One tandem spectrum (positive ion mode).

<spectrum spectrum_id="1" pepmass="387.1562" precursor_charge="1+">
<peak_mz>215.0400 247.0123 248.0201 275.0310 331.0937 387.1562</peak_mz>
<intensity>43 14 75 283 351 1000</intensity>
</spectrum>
Tentative composition C21H27N2OS2+. Estimated probability 0.54. Retention 498 s.
Assigned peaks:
m/z 215.0400 C12H9NOS+•
m/z 248.0201 C12H10NOS2+
m/z 275.0310 C13H11N2OS2+
m/z 331.0937 C17H19N2OS2+
m/z 387.1562 precursor

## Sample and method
Source given for the study: Ocean Environmental Samples
Mass spectrometer: Q Exactive
Method: Q Exactive
Data set: 220420 EcoHABMBARI0421 EnvMetabOrbi
Repository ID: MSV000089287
